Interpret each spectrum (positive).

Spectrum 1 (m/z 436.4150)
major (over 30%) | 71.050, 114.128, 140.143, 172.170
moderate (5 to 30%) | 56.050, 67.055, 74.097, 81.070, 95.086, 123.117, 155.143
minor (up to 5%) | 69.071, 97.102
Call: The ion is best explained as C28H54NO2+. Elutes at 12.1 min.
Peaks: 56.050: C3H6N+ | 67.055: C5H7+ | 69.071: C5H9+ | 71.050: C4H7O+ | 74.097: C4H12N+ | 81.070: C6H9+ | 95.086: C7H11+ | 97.102: C7H13+ | 114.128: C7H16N+ | 123.117: C9H15+ | 140.143: C9H18N+ | 155.143: C10H19O+ | 172.170: C10H22NO+

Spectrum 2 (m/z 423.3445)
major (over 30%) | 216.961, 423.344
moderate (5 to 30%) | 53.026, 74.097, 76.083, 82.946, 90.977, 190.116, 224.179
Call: Not annotated. Elutes at 12.1 min.

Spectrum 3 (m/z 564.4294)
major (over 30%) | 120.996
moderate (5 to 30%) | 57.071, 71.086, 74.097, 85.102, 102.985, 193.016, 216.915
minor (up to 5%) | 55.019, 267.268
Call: Likely formula C30H58O6S ([M+NH4]+, ion C30H62NO6S+). (p = 0.94). Elutes at 12.2 min.
Peaks: 55.019: C3H3O+ | 57.071: C4H9+ | 71.086: C5H11+ | 85.102: C6H13+ | 102.985: C3H3O2S+ | 120.996: C3H5O3S+ | 267.268: C18H35O+
Structure candidates for C30H58O6S [M+NH4]+, most likely first: Propanoic acid, 3,3'-sulfonylbis-, didodecyl ester, CCCCCCCCCCCCOC(=O)CCS(=O)(=O)CCC(=O)OCCCCCCCCCCCC 0.17 | CCCCCCCCCCC(C)OC(=O)CCS(=O)(=O)CCC(=O)OC(C)CCCCCCCCCC (in silico) 0.03 | something else 0.80

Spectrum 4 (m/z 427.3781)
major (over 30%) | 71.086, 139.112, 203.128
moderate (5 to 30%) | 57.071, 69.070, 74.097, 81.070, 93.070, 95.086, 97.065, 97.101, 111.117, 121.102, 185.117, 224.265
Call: Likely formula C26H50O4 ([M+H]+, ion C26H51O4+). Class: Fatty Acyls. (p = 0.97). Elutes at 12.3 min.
Peaks: 57.071: C4H9+ | 69.070: C5H9+ | 71.086: C5H11+ | 81.070: C6H9+ | 93.070: C7H9+ | 95.086: C7H11+ | 97.065: C6H9O+ | 97.101: C7H13+ | 111.117: C8H15+ | 121.102: C9H13+ | 139.112: C9H15O+ | 185.117: C10H17O3+ | 203.128: C10H19O4+
Structure candidates for C26H50O4 [M+H]+, most likely first: bis (2ethylhexyl) sebacate, CCCCC(CC)COC(=O)CCCCCCCCC(=O)OCC(CC)CCCC 0.11 | Dioctyl sebacate, CCCCCCCCOC(=O)CCCCCCCCC(=O)OCCCCCCCC 0.08 | something else 0.81

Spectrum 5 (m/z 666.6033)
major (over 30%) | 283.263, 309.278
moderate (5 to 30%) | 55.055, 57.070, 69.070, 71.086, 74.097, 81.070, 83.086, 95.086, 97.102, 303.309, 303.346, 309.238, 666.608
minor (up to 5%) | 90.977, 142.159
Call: Likely formula C41H76O5 ([M+NH4]+, ion C41H80NO5+). (p = 0.93). Elutes at 12.3 min.
Peaks: 55.055: C4H7+ | 57.070: C4H9+ | 69.070: C5H9+ | 71.086: C5H11+ | 81.070: C6H9+ | 83.086: C6H11+ | 95.086: C7H11+ | 97.102: C7H13+ | 283.263: C18H35O2+ | 666.608: C41H80NO5+ precursor

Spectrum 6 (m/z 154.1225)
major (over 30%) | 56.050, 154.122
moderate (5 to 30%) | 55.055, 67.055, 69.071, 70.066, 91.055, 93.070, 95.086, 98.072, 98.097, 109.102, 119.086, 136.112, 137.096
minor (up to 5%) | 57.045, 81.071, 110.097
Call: Ion formula C9H16NO+; adduct and structure open. (p = 1.00). Elutes at 12.5 min.
Peaks: 55.055: C4H7+ | 56.050: C3H6N+ | 67.055: C5H7+ | 69.071: C5H9+ | 70.066: C4H8N+ | 81.071: C6H9+ | 91.055: C7H7+ | 93.070: C7H9+ | 95.086: C7H11+ | 98.097: C6H12N+ | 109.102: C8H13+ | 110.097: C7H12N+ | 119.086: C9H11+ | 136.112: C9H14N+ | 137.096: C9H13O+ | 154.122: C9H16NO+ precursor
Structure candidates for C9H17NO2 [M+H-H2O]+, most likely first: gabapentin, NCC1(CC(=O)O)CCCCC1 0.11 | 9-iminononanoic acid, N=CCCCCCCCC(=O)O 0.04 | something else 0.85

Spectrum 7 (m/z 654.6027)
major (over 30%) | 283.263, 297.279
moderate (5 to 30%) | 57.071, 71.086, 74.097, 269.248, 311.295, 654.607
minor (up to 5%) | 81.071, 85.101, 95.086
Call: Ion formula C40H80NO5+; adduct and structure open. Class: Glycerolipids. (p = 0.95). Elutes at 12.8 min.
Peaks: 57.071: C4H9+ | 71.086: C5H11+ | 81.071: C6H9+ | 85.101: C6H13+ | 95.086: C7H11+ | 269.248: C17H33O2+ | 283.263: C18H35O2+ | 297.279: C19H37O2+ | 311.295: C20H39O2+ | 654.607: C40H80NO5+ precursor

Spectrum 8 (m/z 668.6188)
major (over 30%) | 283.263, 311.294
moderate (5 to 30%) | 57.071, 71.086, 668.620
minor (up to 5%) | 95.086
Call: Best ion formula, uncertain: C41H82NO5+. Elutes at 13.1 min.
Peaks: 57.071: C4H9+ | 71.086: C5H11+ | 95.086: C7H11+ | 283.263: C18H35O2+ | 668.620: C41H82NO5+ precursor

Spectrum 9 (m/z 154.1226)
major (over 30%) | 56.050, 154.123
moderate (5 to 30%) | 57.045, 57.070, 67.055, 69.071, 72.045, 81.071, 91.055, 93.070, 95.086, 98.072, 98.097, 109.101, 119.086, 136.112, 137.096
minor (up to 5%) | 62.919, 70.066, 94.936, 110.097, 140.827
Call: Ion formula C9H16NO+; adduct and structure open. (p = 1.00). Elutes at 13.9 min.
Peaks: 56.050: C3H6N+ | 57.070: C4H9+ | 67.055: C5H7+ | 69.071: C5H9+ | 70.066: C4H8N+ | 72.045: C3H6NO+ | 81.071: C6H9+ | 91.055: C7H7+ | 93.070: C7H9+ | 95.086: C7H11+ | 98.097: C6H12N+ | 109.101: C8H13+ | 110.097: C7H12N+ | 119.086: C9H11+ | 136.112: C9H14N+ | 137.096: C9H13O+ | 154.123: C9H16NO+ precursor
Structure candidates for C9H17NO2 [M+H-H2O]+, most likely first: gabapentin, NCC1(CC(=O)O)CCCCC1 0.10 | 9-iminononanoic acid, N=CCCCCCCCC(=O)O 0.04 | something else 0.86

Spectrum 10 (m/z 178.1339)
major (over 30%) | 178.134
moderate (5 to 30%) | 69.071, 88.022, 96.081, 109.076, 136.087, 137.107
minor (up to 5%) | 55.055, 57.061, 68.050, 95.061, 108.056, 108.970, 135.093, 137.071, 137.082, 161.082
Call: Ion formula C10H16N3+; adduct and structure open. (p = 0.99). Elutes at 15.5 min.
Peaks: 55.055: C4H7+ | 68.050: C4H6N+ | 69.071: C5H9+ | 95.061: C5H7N2+ | 96.081: C6H10N+ | 108.056: C5H6N3+ | 109.076: C6H9N2+ | 135.093: C8H11N2+ | 136.087: C7H10N3+ | 137.107: C8H13N2+ | 178.134: C10H16N3+ precursor

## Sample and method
Source given for the study: environmental samples
Instrument: Q Exactive HF
Preparation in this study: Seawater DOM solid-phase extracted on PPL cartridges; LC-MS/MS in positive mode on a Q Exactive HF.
Sample: method: LC-MS/MS positive mode, Q Exactive HF; setting: incubation experiment E3; extract: PPL solid-phase extraction; material: seawater dissolved organic matter
Data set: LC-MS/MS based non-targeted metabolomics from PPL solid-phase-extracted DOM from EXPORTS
